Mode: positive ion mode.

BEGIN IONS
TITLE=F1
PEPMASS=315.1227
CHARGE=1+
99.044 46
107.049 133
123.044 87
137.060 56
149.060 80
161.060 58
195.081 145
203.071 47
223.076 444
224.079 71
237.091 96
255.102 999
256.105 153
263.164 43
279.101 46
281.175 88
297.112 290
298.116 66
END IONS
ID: Ion formula C18H19O5+; adduct and structure open. Elutes at 3.2 min.
Peak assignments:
m/z 99.044 C5H7O2+
m/z 107.049 C7H7O+
m/z 123.044 C7H7O2+
m/z 137.060 C8H9O2+
m/z 149.060 C9H9O2+
m/z 161.060 C10H9O2+
m/z 195.081 C14H11O+
m/z 203.071 C12H11O3+
m/z 223.076 C15H11O2+ (C3H8O3 lost)
m/z 237.091 C16H13O2+ (C2H6O3 lost)
m/z 255.102 C16H15O3+ (C2H4O2 lost)
m/z 279.101 C18H15O3+ (2 H2O lost)
m/z 297.112 C18H17O4+ (H2O lost)

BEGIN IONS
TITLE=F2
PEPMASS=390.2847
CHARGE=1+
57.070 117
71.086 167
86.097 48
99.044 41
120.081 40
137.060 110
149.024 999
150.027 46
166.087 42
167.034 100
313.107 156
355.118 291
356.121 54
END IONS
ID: Ion formula C20H40NO6+; adduct and structure open. Elutes at 3.3 min.
Peak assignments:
m/z 57.070 C4H9+
m/z 71.086 C5H11+
m/z 99.044 C5H7O2+
m/z 137.060 C8H9O2+
m/z 149.024 C8H5O3+
m/z 166.087 C9H12NO2+
m/z 167.034 C8H7O4+

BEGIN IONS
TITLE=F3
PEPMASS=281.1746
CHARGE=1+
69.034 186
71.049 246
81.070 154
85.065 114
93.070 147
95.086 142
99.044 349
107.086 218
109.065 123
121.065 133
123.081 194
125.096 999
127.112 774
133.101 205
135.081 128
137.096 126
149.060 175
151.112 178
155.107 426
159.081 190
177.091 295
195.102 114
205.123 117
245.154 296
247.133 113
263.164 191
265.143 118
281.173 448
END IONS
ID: Ion formula C16H25O4+; adduct and structure open. Elutes at 3.6 min.
Peak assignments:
m/z 69.034 C4H5O+
m/z 71.049 C4H7O+
m/z 81.070 C6H9+
m/z 85.065 C5H9O+
m/z 93.070 C7H9+
m/z 95.086 C7H11+
m/z 99.044 C5H7O2+
m/z 107.086 C8H11+
m/z 109.065 C7H9O+
m/z 121.065 C8H9O+
m/z 123.081 C8H11O+
m/z 125.096 C8H13O+
m/z 127.112 C8H15O+
m/z 133.101 C10H13+
m/z 135.081 C9H11O+
m/z 137.096 C9H13O+
m/z 149.060 C9H9O2+
m/z 151.112 C10H15O+
m/z 155.107 C9H15O2+
m/z 177.091 C11H13O2+
m/z 195.102 C11H15O3+ (C5H10O lost)
m/z 205.123 C13H17O2+ (C3H8O2 lost)
m/z 245.154 C16H21O2+ (2 H2O lost)
m/z 247.133 C15H19O3+ (CH6O lost)
m/z 263.164 C16H23O3+ (H2O lost)
m/z 265.143 C15H21O4+ (CH4 lost)
m/z 281.173 C16H25O4+ (precursor)

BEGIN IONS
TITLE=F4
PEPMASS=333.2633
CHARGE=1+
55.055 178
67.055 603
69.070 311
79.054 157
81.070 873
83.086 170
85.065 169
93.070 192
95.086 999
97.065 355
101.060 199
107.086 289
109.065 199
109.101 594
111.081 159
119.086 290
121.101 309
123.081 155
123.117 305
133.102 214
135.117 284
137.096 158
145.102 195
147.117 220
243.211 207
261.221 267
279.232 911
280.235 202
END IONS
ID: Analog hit: FA 18:1;O2 | [M+H]+ | delta +18.0106 | +H2O. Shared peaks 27, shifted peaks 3. That gives C18H37O5+. The formula is firmer than the structure. Elutes at 3.8 min.
Peak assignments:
m/z 55.055 C4H7+
m/z 67.055 C5H7+
m/z 69.070 C5H9+
m/z 79.054 C6H7+
m/z 81.070 C6H9+
m/z 83.086 C6H11+
m/z 85.065 C5H9O+
m/z 93.070 C7H9+
m/z 95.086 C7H11+
m/z 97.065 C6H9O+
m/z 101.060 C5H9O2+
m/z 107.086 C8H11+
m/z 109.065 C7H9O+
m/z 109.101 C8H13+
m/z 111.081 C7H11O+
m/z 119.086 C9H11+
m/z 121.101 C9H13+
m/z 123.081 C8H11O+
m/z 123.117 C9H15+
m/z 135.117 C10H15+
m/z 137.096 C9H13O+
m/z 145.102 C11H13+
m/z 147.117 C11H15+
m/z 279.232 C18H31O2+ (3 H2O lost)

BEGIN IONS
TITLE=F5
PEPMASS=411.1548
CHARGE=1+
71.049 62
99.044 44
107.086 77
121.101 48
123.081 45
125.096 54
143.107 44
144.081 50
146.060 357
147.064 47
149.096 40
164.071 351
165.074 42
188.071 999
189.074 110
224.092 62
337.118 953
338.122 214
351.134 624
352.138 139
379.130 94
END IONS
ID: Ion formula C22H23N2O6+; adduct and structure open. Elutes at 3.9 min.
Peak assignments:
m/z 71.049 C4H7O+
m/z 99.044 C5H7O2+
m/z 107.086 C8H11+
m/z 121.101 C9H13+
m/z 123.081 C8H11O+
m/z 125.096 C8H13O+
m/z 143.107 C8H15O2+
m/z 144.081 C10H10N+
m/z 146.060 C9H8NO+
m/z 149.096 C10H13O+
m/z 164.071 C9H10NO2+
m/z 188.071 C11H10NO2+
m/z 224.092 C11H14NO4+
m/z 337.118 C19H17N2O4+ (C3H6O2 lost)
m/z 351.134 C20H19N2O4+ (C2H4O2 lost)
m/z 379.130 C21H19N2O5+ (CH4O lost)

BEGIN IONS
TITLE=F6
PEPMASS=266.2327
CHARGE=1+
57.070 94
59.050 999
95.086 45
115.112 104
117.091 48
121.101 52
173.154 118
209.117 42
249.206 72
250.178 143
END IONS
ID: Likely formula C13H28O4 ([M+NH4]+, ion C13H32NO4+). Elutes at 4.1 min.
Structure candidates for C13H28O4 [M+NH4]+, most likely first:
3-[3-(3-butoxypropoxy)propoxy]propan-1-ol, CCCCOCCCOCCCOCCCO 0.07
Tri(propylene glycol) butyl ether, CCCCOCC(C)OCC(C)OCC(C)O 0.03
not listed 0.90
Peak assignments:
m/z 57.070 C4H9+
m/z 59.050 C3H7O+
m/z 95.086 C7H11+
m/z 115.112 C7H15O+
m/z 117.091 C6H13O2+
m/z 121.101 C9H13+
m/z 173.154 C10H21O2+ (C3H11NO2 lost)
m/z 249.206 C13H29O4+ (NH3 lost)

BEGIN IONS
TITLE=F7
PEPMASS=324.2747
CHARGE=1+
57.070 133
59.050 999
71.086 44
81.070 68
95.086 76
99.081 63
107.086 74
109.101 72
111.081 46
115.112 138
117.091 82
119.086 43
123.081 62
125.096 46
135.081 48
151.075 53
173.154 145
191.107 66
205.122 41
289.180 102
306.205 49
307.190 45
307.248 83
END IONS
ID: Likely formula C16H34O5 ([M+NH4]+, ion C16H38NO5+). Elutes at 4.5 min.
Structure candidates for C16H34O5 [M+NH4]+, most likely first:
3-[3-[3-(3-butoxypropoxy)propoxy]propoxy]propan-1-ol, CCCCOCCCOCCCOCCCOCCCO 0.30
CCCCOCC(C)OCC(C)OCC(C)OCC(C)O 0.20
2-[2-[2-(2-butoxypropoxy)propoxy]propoxy]propan-1-ol, CCCCOC(C)COC(C)COC(C)COC(C)CO 0.03
not listed 0.47
Peak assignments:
m/z 57.070 C4H9+
m/z 59.050 C3H7O+
m/z 71.086 C5H11+
m/z 81.070 C6H9+
m/z 95.086 C7H11+
m/z 99.081 C6H11O+
m/z 107.086 C8H11+
m/z 109.101 C8H13+
m/z 111.081 C7H11O+
m/z 115.112 C7H15O+
m/z 117.091 C6H13O2+
m/z 119.086 C9H11+
m/z 123.081 C8H11O+
m/z 125.096 C8H13O+
m/z 135.081 C9H11O+
m/z 173.154 C10H21O2+
m/z 307.248 C16H35O5+ (NH3 lost)

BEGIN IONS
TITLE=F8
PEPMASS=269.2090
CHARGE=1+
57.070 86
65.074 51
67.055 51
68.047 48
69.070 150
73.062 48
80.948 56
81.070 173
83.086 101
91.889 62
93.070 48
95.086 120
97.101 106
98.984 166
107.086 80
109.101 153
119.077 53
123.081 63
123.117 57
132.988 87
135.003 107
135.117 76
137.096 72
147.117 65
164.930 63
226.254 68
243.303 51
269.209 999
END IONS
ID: Likely formula C14H30O3 ([M+Na]+, ion C14H30NaO3+). Another ion of the same compound would help confirm this. Elutes at 5.4 min.
Peak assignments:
m/z 57.070 C4H9+
m/z 67.055 C5H7+
m/z 69.070 C5H9+
m/z 81.070 C6H9+
m/z 83.086 C6H11+
m/z 93.070 C7H9+
m/z 95.086 C7H11+
m/z 97.101 C7H13+
m/z 107.086 C8H11+
m/z 109.101 C8H13+
m/z 123.117 C9H15+
m/z 135.117 C10H15+
m/z 269.209 C14H30NaO3+ (precursor)

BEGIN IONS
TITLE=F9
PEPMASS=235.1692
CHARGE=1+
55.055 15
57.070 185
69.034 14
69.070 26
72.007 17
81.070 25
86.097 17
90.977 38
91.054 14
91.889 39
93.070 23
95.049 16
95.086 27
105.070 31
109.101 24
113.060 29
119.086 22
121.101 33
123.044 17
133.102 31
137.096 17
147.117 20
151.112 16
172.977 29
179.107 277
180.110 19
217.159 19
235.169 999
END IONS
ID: Ion formula C15H23O2+; adduct and structure open. Elutes at 5.4 min.
Peak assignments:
m/z 55.055 C4H7+
m/z 57.070 C4H9+
m/z 69.034 C4H5O+
m/z 69.070 C5H9+
m/z 81.070 C6H9+
m/z 91.054 C7H7+
m/z 93.070 C7H9+
m/z 95.049 C6H7O+
m/z 95.086 C7H11+
m/z 105.070 C8H9+
m/z 109.101 C8H13+
m/z 113.060 C6H9O2+
m/z 119.086 C9H11+
m/z 121.101 C9H13+
m/z 123.044 C7H7O2+
m/z 133.102 C10H13+
m/z 137.096 C9H13O+ (C6H10O lost)
m/z 147.117 C11H15+ (C4H8O2 lost)
m/z 151.112 C10H15O+ (C5H8O lost)
m/z 179.107 C11H15O2+ (C4H8 lost)
m/z 217.159 C15H21O+ (H2O lost)
m/z 235.169 C15H23O2+ (precursor)

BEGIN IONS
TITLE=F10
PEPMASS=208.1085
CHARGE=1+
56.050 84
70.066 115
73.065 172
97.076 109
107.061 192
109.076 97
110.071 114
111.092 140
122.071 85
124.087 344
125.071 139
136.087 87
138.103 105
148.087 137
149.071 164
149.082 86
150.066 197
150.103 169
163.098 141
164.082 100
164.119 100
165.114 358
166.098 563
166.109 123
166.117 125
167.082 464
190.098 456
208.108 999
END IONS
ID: Ion formula C10H14N3O2+; adduct and structure open. Elutes at 8.2 min.
Peak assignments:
m/z 56.050 C3H6N+
m/z 70.066 C4H8N+
m/z 73.065 C4H9O+
m/z 97.076 C5H9N2+
m/z 107.061 C6H7N2+
m/z 109.076 C6H9N2+ (C4H5NO2 lost)
m/z 110.071 C5H8N3+ (C5H6O2 lost)
m/z 111.092 C6H11N2+ (C4H3NO2 lost)
m/z 122.071 C6H8N3+ (C4H6O2 lost)
m/z 124.087 C6H10N3+ (C4H4O2 lost)
m/z 125.071 C6H9N2O+ (C4H5NO lost)
m/z 136.087 C7H10N3+ (C3H4O2 lost)
m/z 138.103 C7H12N3+ (C3H2O2 lost)
m/z 148.087 C8H10N3+ (C2H4O2 lost)
m/z 149.071 C8H9N2O+ (C2H5NO lost)
m/z 150.066 C7H8N3O+ (C3H6O lost)
m/z 150.103 C8H12N3+ (C2H2O2 lost)
m/z 164.082 C8H10N3O+ (C2H4O lost)
m/z 164.119 C9H14N3+ (CO2 lost)
m/z 166.098 C8H12N3O+ (C2H2O lost)
m/z 167.082 C8H11N2O2+ (C2H3N lost)
m/z 190.098 C10H12N3O+ (H2O lost)
m/z 208.108 C10H14N3O2+ (precursor)

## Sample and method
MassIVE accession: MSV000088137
